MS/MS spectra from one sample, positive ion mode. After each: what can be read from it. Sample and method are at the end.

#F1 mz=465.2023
S, 33-100%: m/z 182.081 [C9H12NO3+]; 324.159 [C20H22NO3+ loss of C6H7NO3]; 349.155 [C21H21N2O3+ loss of C5H8O3]
M, 8-33%: m/z 98.061 [C5H8NO+]; 140.071 [C7H10NO2+]; 168.081 [C12H10N+]; 208.112 [C15H14N+]; 349.233; 447.192 [C26H27N2O5+ loss of H2O]; 465.201 [C26H29N2O6+ (precursor)]
W, 0-8%: m/z 70.066 [C4H8N+]; 83.050; 105.070; 111.044 [C6H7O2+]; 125.024; 136.076 [C8H10NO+]; 143.034 [C6H7O4+]; 164.071 [C9H10NO2+]; 196.112 [C14H14N+]; 208.076 [C14H10NO+]; 209.120; 210.127; 278.154 [C19H20NO+ loss of C7H9NO5]; 292.097; 306.149 [C20H20NO2+ loss of C6H9NO4]; 337.154
Annotation: Tentative composition C26H29N2O6+. Confidence 0.77. Retention time: 12.1 min.

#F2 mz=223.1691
S, 33-100%: m/z 81.071 [C6H9+ loss of C8H14O2]; 95.086 [C7H11+ loss of C7H12O2]; 109.102 [C8H13+ loss of C6H10O2]; 123.117 [C9H15+ loss of C5H8O2]
M, 8-33%: m/z 71.050 [C4H7O+ loss of C10H16O]; 71.086 [C5H11+ loss of C9H12O2]; 79.055 [C6H7+ loss of C8H16O2]; 81.034 [C5H5O+ loss of C9H18O]; 83.086 [C6H11+ loss of C8H12O2]; 85.102 [C6H13+ loss of C8H10O2]; 91.055 [C7H7+ loss of C7H16O2]; 93.070 [C7H9+ loss of C7H14O2]; 95.050 [C6H7O+ loss of C8H16O]; 97.102 [C7H13+ loss of C7H10O2]; 105.070 [C8H9+ loss of C6H14O2]; 107.086 [C8H11+ loss of C6H12O2]; 109.065 [C7H9O+ loss of C7H14O]; 119.050 [C8H7O+ loss of C6H16O]; 119.086 [C9H11+ loss of C5H12O2]; 123.081 [C8H11O+ loss of C6H12O]; 133.102 [C10H13+ loss of C4H10O2]; 137.133 [C10H17+ loss of C4H6O2]; 147.117 [C11H15+ loss of C3H8O2]; 165.070; 166.078; 169.101; 183.117; 210.087
Annotation: Ion C14H23O2+, likely [M+H]+ of C14H22O2; structure open. Confidence 0.80. Retention time: 12.2 min.
Ranked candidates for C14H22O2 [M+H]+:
2,5-Di-tert-butylhydroquinone, CC(C)(C)c1cc(O)c(C(C)(C)C)cc1O: 0.17
2,6-Di-tert-butylhydroquinone, CC(C)(C)c1cc(O)cc(C(C)(C)C)c1O: 0.06
other: 0.77

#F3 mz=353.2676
S, 33-100%: m/z 81.071 [C6H9+]; 93.070 [C7H9+]; 95.086 [C7H11+]; 107.086 [C8H11+]; 109.102 [C8H13+]; 121.101 [C9H13+]; 125.096 [C8H13O+]; 146.060; 279.232 [C18H31O2+ loss of C3H6O2]; 353.266 [C21H37O4+ (precursor)]
M, 8-33%: m/z 79.055 [C6H7+]; 83.086 [C6H11+]; 97.065 [C6H9O+]; 97.102 [C7H13+]; 105.070 [C8H9+]; 107.050 [C7H7O+]; 119.050 [C8H7O+]; 123.117 [C9H15+]; 135.117 [C10H15+]; 144.081; 148.076; 165.055 [C9H9O3+ loss of C12H28O]; 182.081; 184.076; 212.107; 215.010; 271.246; 335.139
Annotation: The ion is C21H37O4+. Confidence 1.00. Retention time: 12.2 min.

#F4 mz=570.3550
S, 33-100%: m/z 184.073 [C5H15NO4P+]
M, 8-33%: m/z 86.097 [C5H12N+]; 125.000 [C2H6O4P+]; 185.077
W, 0-8%: m/z 81.070; 87.100; 104.108; 107.086
Annotation: Level 3: LPC 22:5 | C30H52NO7P | [M+H]+. Retention time: 12.3 min.

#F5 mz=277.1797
S, 33-100%: m/z 235.169 [C15H23O2+ loss of C2H2O]; 277.180 [C17H25O3+ (precursor)]
M, 8-33%: m/z 179.107 [C11H15O2+ loss of C6H10O]
W, 0-8%: m/z 79.055; 81.071 [C6H9+ loss of C11H16O3]; 91.055; 93.070 [C7H9+ loss of C10H16O3]; 95.086; 105.070; 107.086 [C8H11+ loss of C9H14O3]; 109.101; 119.086; 121.101; 133.101; 135.117; 149.133; 159.117; 219.138
Annotation: The ion is C17H25O3+. Confidence 1.00. Retention time: 12.3 min.

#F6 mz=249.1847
S, 33-100%: m/z 93.070 [C7H9+ loss of C9H16O2]; 107.086 [C8H11+ loss of C8H14O2]; 121.101 [C9H13+ loss of C7H12O2]; 135.117 [C10H15+ loss of C6H10O2]; 249.185 [C16H25O2+ (precursor)]
M, 8-33%: m/z 79.055 [C6H7+ loss of C10H18O2]; 81.070 [C6H9+ loss of C10H16O2]; 91.055 [C7H7+ loss of C9H18O2]; 95.086 [C7H11+ loss of C9H14O2]; 105.070 [C8H9+ loss of C8H16O2]; 119.086 [C9H11+ loss of C7H14O2]; 133.101 [C10H13+ loss of C6H12O2]; 147.117 [C11H15+ loss of C5H10O2]; 149.096 [C10H13O+ loss of C6H12O]; 213.164 [C16H21+ loss of 2 H2O]; 231.174 [C16H23O+ loss of H2O]
W, 0-8%: m/z 83.086 [C6H11+ loss of C10H14O2]; 109.101 [C8H13+ loss of C8H12O2]; 131.086 [C10H11+ loss of C6H14O2]; 135.081 [C9H11O+ loss of C7H14O]; 145.101 [C11H13+ loss of C5H12O2]; 149.132 [C11H17+ loss of C5H8O2]; 153.091 [C9H13O2+ loss of C7H12]; 167.107 [C10H15O2+ loss of C6H10]; 171.117 [C13H15+ loss of C3H10O2]; 175.112 [C12H15O+ loss of C4H10O]; 189.164 [C14H21+ loss of C2H4O2]; 193.122 [C12H17O2+ loss of C4H8]
Annotation: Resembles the [M+H-H2O]+ spectrum of FA 18:3;O (m/z 277.2162); the precursor differs by -C2H4. Ion formula C16H25O2+. Retention time: 12.4 min.

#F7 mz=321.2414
S, 33-100%: m/z 321.241 [C20H33O3+ (precursor)]
M, 8-33%: m/z 81.071 [C6H9+]; 93.070 [C7H9+]; 95.086 [C7H11+]; 107.086 [C8H11+]; 109.102 [C8H13+]; 121.101 [C9H13+]; 151.112 [C10H15O+ loss of C10H18O2]
W, 0-8%: m/z 79.055 [C6H7+]; 83.086 [C6H11+]; 85.065; 91.055 [C7H7+]; 97.102; 105.070 [C8H9+]; 109.065 [C7H9O+]; 119.086 [C9H11+]; 123.081 [C8H11O+ loss of C12H22O2]; 123.117 [C9H15+ loss of C11H18O3]; 125.096; 133.101 [C10H13+ loss of C10H20O3]; 135.081 [C9H11O+ loss of C11H22O2]; 135.117 [C10H15+ loss of C10H18O3]; 145.101 [C11H13+ loss of C9H20O3]; 147.117 [C11H15+ loss of C9H18O3]; 149.133 [C11H17+ loss of C9H16O3]; 175.148 [C13H19+ loss of C7H14O3]; 279.149; 303.232 [C20H31O2+ loss of H2O]
Annotation: C20H32O3, [M+H]+: 6-Oxocativic acid or an isomer (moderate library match). C1CCC(C)(C)C2C(=O)C=C(C)C(CCC(C)CC(=O)O)C12C Ambiguous: CC1=C(CCC(C)CC(=O)O)C2(C)CCCC(C)(C)C2C(=O)C1 fits too. Retention time: 12.5 min.

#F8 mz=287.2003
S, 33-100%: m/z 81.070 [C6H9+]; 83.086 [C6H11+]; 91.055 [C7H7+ loss of C12H20O2]; 93.070 [C7H9+ loss of C12H18O2]; 95.086 [C7H11+ loss of C12H16O2]; 105.070 [C8H9+ loss of C11H18O2]; 107.086 [C8H11+ loss of C11H16O2]; 109.102 [C8H13+ loss of C11H14O2]; 119.086 [C9H11+ loss of C10H16O2]; 121.101 [C9H13+ loss of C10H14O2]; 123.117 [C9H15+ loss of C10H12O2]; 131.086 [C10H11+ loss of C9H16O2]; 133.101 [C10H13+ loss of C9H14O2]; 135.117 [C10H15+ loss of C9H12O2]; 145.101 [C11H13+ loss of C8H14O2]; 147.117 [C11H15+ loss of C8H12O2]; 149.133 [C11H17+ loss of C8H10O2]; 159.117 [C12H15+ loss of C7H12O2]; 161.132 [C12H17+ loss of C7H10O2]; 173.133 [C13H17+ loss of C6H10O2]; 219.174 [C15H23O+ loss of C4H4O]; 224.985; 271.205
M, 8-33%: m/z 109.065 [C7H9O+ loss of C12H18O]; 117.070 [C9H9+ loss of C10H18O2]; 135.081 [C9H11O+ loss of C10H16O]; 157.101 [C12H13+ loss of C7H14O2]; 229.159 [C16H21O+ loss of C3H6O]
Annotation: The ion is C19H27O2+. Confidence 0.98. Retention time: 12.6 min.

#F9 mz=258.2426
S, 33-100%: m/z 230.248 [C14H32NO+ loss of CO]; 240.232 [C15H30NO+ loss of H2O]; 258.243 [C15H32NO2+ (precursor)]
M, 8-33%: m/z 72.045 [C3H6NO+ loss of C12H26O]; 212.237 [C14H30N+ loss of CH2O2]
W, 0-8%: m/z 71.086 [C5H11+ loss of C10H21NO2]; 85.102
Annotation: Ion C15H32NO2+, likely [M+H]+ of C15H31NO2; structure open. Confidence 0.93. Retention time: 12.6 min.

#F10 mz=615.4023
S, 33-100%: m/z 109.102 [C8H13+]; 155.107 [C9H15O2+]
M, 8-33%: m/z 79.055 [C6H7+]; 81.071 [C6H9+]; 83.086 [C6H11+]; 91.055 [C7H7+]; 93.070 [C7H9+]; 95.050 [C6H7O+]; 95.086 [C7H11+]; 97.065 [C6H9O+]; 105.070 [C8H9+]; 107.086 [C8H11+]; 113.096 [C7H13O+]; 119.086 [C9H11+]; 121.102 [C9H13+]; 127.112 [C8H15O+]; 131.086 [C10H11+]; 133.101 [C10H13+]; 135.080 [C9H11O+]; 135.117 [C10H15+]; 137.096 [C9H13O+]; 143.085 [C11H11+]; 145.101 [C11H13+]; 147.080 [C10H11O+]; 149.096 [C10H13O+]; 151.112 [C10H15O+]; 157.101 [C12H13+]; 463.302
Annotation: Ion C40H55O5+, likely [M+H]+ of C40H54O5; structure open. Class: Prenol lipids. Confidence 0.80. Retention time: 12.9 min.

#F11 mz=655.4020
S, 33-100%: m/z 655.401 [C33H60NaO11+ (precursor)]
M, 8-33%: m/z 269.136 [C12H22NaO5+]; 409.256 [C21H38NaO6+]; 455.261 [C22H40NaO8+]
W, 0-8%: m/z 81.071 [C6H9+]; 83.050 [C5H7O+]; 84.053; 93.070 [C7H9+]; 105.070 [C8H9+]; 107.086 [C8H11+]; 109.102 [C8H13+]; 127.112 [C8H15O+]; 133.101 [C10H13+]; 151.112 [C10H15O+]; 177.089 [C9H14NaO2+]; 181.026; 182.030; 209.115 [C10H18NaO3+]; 223.130 [C11H20NaO3+]; 311.143 [C23H19O+]; 370.184; 371.187; 395.241 [C20H36NaO6+]; 563.334; 595.383 [C31H56NaO9+ loss of C2H4O2]; 597.356; 599.242; 638.306
Annotation: Ion C33H60NaO11+, likely [M+Na]+ of C33H60O11; structure open. Class: Fatty Acyls. Confidence 0.96. Retention time: 13.1 min.

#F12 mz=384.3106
S, 33-100%: m/z 71.086 [C5H11+]; 85.102 [C6H13+]; 89.060; 121.065 [C8H9O+]; 165.091 [C10H13O2+]; 227.128 [C12H19O4+ loss of C10H23N]
M, 8-33%: m/z 93.070 [C7H9+]; 95.050 [C6H7O+]; 133.086; 356.169; 366.153
W, 0-8%: m/z 81.070; 91.055; 95.086; 99.117 [C7H15+]; 103.055; 109.102; 139.075 [C8H11O2+]; 147.081 [C10H11O+]; 182.081; 183.085; 183.102 [C10H15O3+]; 184.075; 185.080; 209.117 [C12H17O3+ loss of C10H25NO]; 254.248; 338.156; 348.290
Annotation: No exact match. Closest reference: MG 18:3 ([M+NH4]+ 370.2952), shifted by +14.0157 (+CH2). So [M+NH4]+ of C22H38O4. Suggests one more CH2 (methylated form or homolog). The link is tentative. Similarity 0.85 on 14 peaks. Retention time: 13.3 min.

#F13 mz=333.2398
S, 33-100%: m/z 333.241 [C19H34NaO3+ (precursor)]
M, 8-33%: m/z 89.060
W, 0-8%: m/z 71.086 [C5H11+]; 79.055 [C6H7+]; 81.071 [C6H9+]; 83.086 [C6H11+]; 85.102 [C6H13+]; 91.055 [C7H7+]; 93.070 [C7H9+]; 95.086 [C7H11+]; 97.102 [C7H13+]; 105.070 [C8H9+]; 107.071 [C4H11O3+]; 107.086 [C8H11+]; 109.102 [C8H13+]; 119.086 [C9H11+]; 121.102 [C9H13+]; 123.081 [C8H11O+]; 123.117 [C9H15+]; 133.086; 133.102 [C10H13+]; 135.117 [C10H15+ loss of C9H19NaO3]; 147.117 [C11H15+ loss of C8H19NaO3]; 149.133 [C11H17+ loss of C8H17NaO3]; 151.097; 161.133 [C12H17+ loss of C7H17NaO3]; 315.233; 315.268
Annotation: The ion is C19H34NaO3+. Another ion of the same compound would help confirm this. Confidence 0.96. Retention time: 13.7 min.

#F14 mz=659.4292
S, 33-100%: m/z 93.070 [C7H9+]; 95.086 [C7H11+]; 97.065; 105.070 [C8H9+]; 109.102 [C8H13+]; 113.096; 119.086 [C9H11+]; 149.096 [C10H13O+]; 155.107
M, 8-33%: m/z 91.055 [C7H7+]; 107.086 [C8H11+]; 121.101 [C9H13+]; 131.086 [C10H11+]; 133.102 [C10H13+]; 135.081 [C9H11O+]; 143.086 [C11H11+]; 145.101 [C11H13+]; 147.081 [C10H11O+]; 157.101 [C12H13+]; 159.081 [C11H11O+]; 161.096 [C11H13O+]; 169.101 [C13H13+]; 171.116 [C13H15+]; 173.096 [C12H13O+]; 197.132 [C15H17+]; 199.148 [C15H19+]; 215.143 [C15H19O+]; 659.427 [C42H59O6+ (precursor)]
Annotation: C42H58O6, [M+H]+: Fucoxanthin or an isomer (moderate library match). CC(=O)OC1CC(C)(C)C(=C=CC(C)=CC=CC(C)=CC=CC=C(C)C=CC=C(C)C(=O)CC23OC2(C)CC(O)CC3(C)C)C(C)(O)C1. (Lipids and lipid-like molecules > Prenol lipids). Retention time: 13.9 min.

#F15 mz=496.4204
S, 33-100%: m/z 89.060; 133.086; 283.175 [C12H27O7+]
M, 8-33%: m/z 177.112
W, 0-8%: m/z 87.045; 107.071; 195.123 [C8H19O5+]; 239.149
Annotation: Ion C26H58NO7+, likely [M+NH4]+ of C26H54O7; structure open. Class: Organooxygen compounds. Confidence 0.92. Retention time: 14.0 min.
Ranked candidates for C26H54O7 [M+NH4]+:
3,6,9,12,15,18-Hexaoxadotriacontan-1-ol, CCCCCCCCCCCCCCOCCOCCOCCOCCOCCOCCO: 0.30
CCCCCCCCCCCCC(C)OCCOCCOCCOCCOCCOCCO (in silico): 0.07
other: 0.63

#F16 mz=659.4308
S, 33-100%: m/z 95.086 [C7H11+]; 109.102 [C8H13+]; 149.096 [C10H13O+]; 155.107; 659.422
M, 8-33%: m/z 79.055; 81.070 [C6H9+]; 89.060; 91.055; 93.070 [C7H9+]; 97.066; 105.070 [C8H9+]; 107.086 [C8H11+]; 113.097; 119.086 [C9H11+]; 121.102 [C9H13+]; 123.117; 131.086 [C10H11+]; 133.101 [C10H13+]; 135.080 [C9H11O+]; 137.096 [C9H13O+]; 143.086 [C11H11+]; 145.101 [C11H13+]; 147.080 [C10H11O+]; 151.112; 157.102 [C12H13+]; 215.143 [C15H19O+]; 624.399
Annotation: [M+H]+ of C42H58O6. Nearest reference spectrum Fucoxanthin, CC(=O)OC1CC(C)(C)C(=C=CC(C)=CC=CC(C)=CC=CC=C(C)C=CC=C(C)C(=O)CC23OC2(C)CC(O)CC3(C)C)C(C)(O)C1; the fit is partial, so an isomer is as likely. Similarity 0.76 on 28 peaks. Retention time: 14.3 min.

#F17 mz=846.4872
S, 33-100%: m/z 846.487 [C42H72NO16+ (precursor)]
M, 8-33%: m/z 89.060 [C4H9O2+]; 91.055 [C7H7+]; 93.070 [C7H9+]; 95.086 [C7H11+]; 97.065 [C6H9O+]; 105.070 [C8H9+]; 107.086 [C8H11+]; 109.065 [C7H9O+]; 109.101 [C8H13+]; 113.060 [C6H9O2+]; 119.086 [C9H11+]; 131.086 [C10H11+]; 133.101 [C10H13+]; 145.101 [C11H13+]; 147.117 [C11H15+]; 149.096 [C10H13O+]
W, 0-8%: m/z 71.050 [C4H7O+]; 79.055 [C6H7+]; 81.070 [C6H9+]; 121.102 [C9H13+]; 135.081 [C9H11O+]; 143.086 [C11H11+]; 147.081 [C10H11O+]; 159.117 [C12H15+]; 171.117 [C13H15+]; 215.120; 217.118
Annotation: C42H72NO16+ fits the precursor and fragments; [M+NH4]+ of C42H68O16. Structure not assigned. Retention time: 14.5 min.

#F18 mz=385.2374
S, 33-100%: m/z 283.169 [C19H23O2+ loss of C5H10O2]; 385.237 [C24H33O4+ (precursor)]
M, 8-33%: m/z 227.107 [C15H15O2+ loss of C9H18O2]; 311.165 [C20H23O3+ loss of C4H10O]; 311.238 [C22H31O+ loss of C2H2O3]; 339.232 [C23H31O2+ loss of CH2O2]; 367.227 [C24H31O3+ loss of H2O]
W, 0-8%: m/z 123.041; 185.059; 199.112 [C14H15O+ loss of C10H18O3]; 255.101 [C16H15O3+ loss of C8H18O]; 255.174 [C18H23O+ loss of C6H10O3]; 357.172
Annotation: The ion is C24H33O4+. Confidence 0.99. Retention time: 14.7 min.

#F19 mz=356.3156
S, 33-100%: m/z 100.040 [C4H6NO2+]; 338.305 [C21H40NO2+ loss of H2O]
M, 8-33%: m/z 356.316 [C21H42NO3+ (precursor)]
W, 0-8%: m/z 71.086 [C5H11+]; 72.045 [C3H6NO+]; 85.102 [C6H13+]; 256.300 [C17H38N+ loss of C4H4O3]
Annotation: The ion is C21H42NO3+. Confidence 0.97. Retention time: 14.8 min.

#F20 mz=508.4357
S, 33-100%: m/z 139.075 [C8H11O2+]; 445.368 [C29H49O3+ loss of C2H9NO]; 463.378 [C29H51O4+ loss of C2H7N]
M, 8-33%: m/z 71.086 [C5H11+]; 85.102 [C6H13+]; 95.086 [C7H11+]; 127.076 [C7H11O2+]; 177.091 [C11H13O2+]; 347.331 [C24H43O+ loss of C7H15NO3]; 417.373 [C28H49O2+ loss of C3H9NO2]
W, 0-8%: m/z 81.071 [C6H9+]; 83.086 [C6H11+]; 97.102 [C7H13+]; 99.045; 107.086; 109.065 [C7H9O+]; 109.101 [C8H13+]; 111.117; 119.086; 121.101; 123.081 [C8H11O+]; 125.060 [C7H9O2+]; 147.117; 149.060; 151.075; 167.070; 319.299; 373.311
Annotation: Tentative composition C31H58NO4+. Confidence 0.83. Retention time: 15.3 min.

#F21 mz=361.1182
S, 33-100%: m/z 249.102 [C16H13N2O+ loss of C5H4O3]; 274.086 [C18H12NO2+ loss of C3H5NO2]; 319.108 [C19H15N2O3+ loss of C2H2O]; 361.118 [C21H17N2O4+ (precursor)]
M, 8-33%: m/z 277.097 [C17H13N2O2+ loss of C4H4O2]; 333.124 [C20H17N2O3+ loss of CO]
W, 0-8%: m/z 81.070; 95.086; 109.102; 221.072; 234.094; 246.092 [C17H12NO+ loss of C4H5NO3]; 248.108 [C17H14NO+ loss of C4H3NO3]; 251.118; 262.073; 278.082 [C17H12NO3+ loss of C4H5NO]; 280.084; 281.091; 291.112; 295.107; 302.081; 304.085 [C18H12N2O3+•]; 315.113; 316.097 [C20H14NO3+ loss of CH3NO]; 331.071 [C19H11N2O4+ loss of C2H6]; 343.107; 344.092 [C21H14NO4+ loss of NH3]; 346.095
Annotation: The ion is C21H17N2O4+. Confidence 0.99. Retention time: 15.3 min.

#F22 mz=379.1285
S, 33-100%: m/z 361.118 [C21H17N2O4+ loss of H2O]
M, 8-33%: m/z 249.102 [C16H13N2O+ loss of C5H6O4]; 274.086 [C18H12NO2+ loss of C3H7NO3]; 319.108 [C19H15N2O3+ loss of C2H4O2]; 333.125 [C20H17N2O3+ loss of CH2O2]
W, 0-8%: m/z 83.086; 109.102; 210.092; 246.092; 248.107 [C17H14NO+ loss of C4H5NO4]; 277.097 [C17H13N2O2+ loss of C4H6O3]; 278.082; 291.114; 295.107; 304.083; 316.096; 346.095; 361.152
Annotation: Ion C21H19N2O5+, likely [M+H]+ of C21H18N2O5; structure open. Confidence 0.88. Retention time: 15.4 min.

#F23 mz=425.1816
S, 33-100%: m/z 182.081 [C9H12NO3+]; 184.076 [C12H10NO+]; 408.155 [C18H28NNaO6P+ loss of NH3]
M, 8-33%: m/z 140.071 [C7H10NO2+]
W, 0-8%: m/z 70.066 [C4H8N+]; 80.948; 89.881; 98.061 [C5H8NO+]; 147.955; 160.076 [C10H10NO+]; 210.093; 226.123 [C15H16NO+ loss of C3H15NNaO5P]; 236.111; 293.944; 323.141; 336.089; 347.138 [C14H24N2O6P+ loss of C4H7Na]; 365.149; 390.142
Annotation: Formula C18H31N2O6P ([M+Na]+), rings plus double bonds: 5. No structure assigned. Retention time: 15.7 min.

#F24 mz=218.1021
S, 33-100%: m/z 130.050 [C5H8NO3+ loss of C4H8O2]
M, 8-33%: m/z 71.050 [C4H7O+ loss of C5H9NO4]; 97.065 [C6H9O+ loss of C3H7NO4]; 102.056 [C4H8NO2+ loss of C5H8O3]; 120.081 [C8H10N+ loss of CH6O5]; 148.060 [C5H10NO4+ loss of C4H6O]; 149.012; 153.937
W, 0-8%: m/z 99.008; 115.039 [C5H7O3+ loss of C4H9NO2]; 128.950; 131.002; 135.926; 167.022; 171.947; 176.953; 177.007; 218.102 [C9H16NO5+ (precursor)]
Annotation: Ion C9H16NO5+, likely [M+H]+ of C9H15NO5; structure open. Class: Carboxylic acids and derivatives. Confidence 0.95. Retention time: 15.8 min.
Ranked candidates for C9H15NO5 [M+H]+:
2-(butanoylamino)pentanedioic acid, CCCC(=O)NC(CCC(=O)O)C(=O)O: 0.20
other: 0.80

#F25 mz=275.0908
S, 33-100%: m/z 233.081 [C13H13O4+ loss of C2H2O]; 275.091 [C15H15O5+ (precursor)]
M, 8-33%: m/z 88.076; 159.092; 187.075 [C12H11O2+ loss of C3H4O3]; 202.087; 205.087 [C12H13O3+ loss of C3H2O2]; 215.070 [C13H11O3+ loss of C2H4O2]; 257.081 [C15H13O4+ loss of H2O]; 257.267
W, 0-8%: m/z 70.066; 84.960; 105.070; 106.087; 109.029; 142.029; 151.039 [C8H7O3+ loss of C7H8O2]; 164.855; 177.091 [C11H13O2+ loss of C4H2O3]; 184.077; 191.033; 204.078; 204.935; 210.951; 229.086 [C14H13O3+ loss of CH2O2]; 232.073; 233.937; 251.948
Annotation: The ion is C15H15O5+. Confidence 1.00. Retention time: 16.0 min.

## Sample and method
Study organism: Streptomyces
Acquired on: Q Exactive
Sample: extract: methanol
Dataset: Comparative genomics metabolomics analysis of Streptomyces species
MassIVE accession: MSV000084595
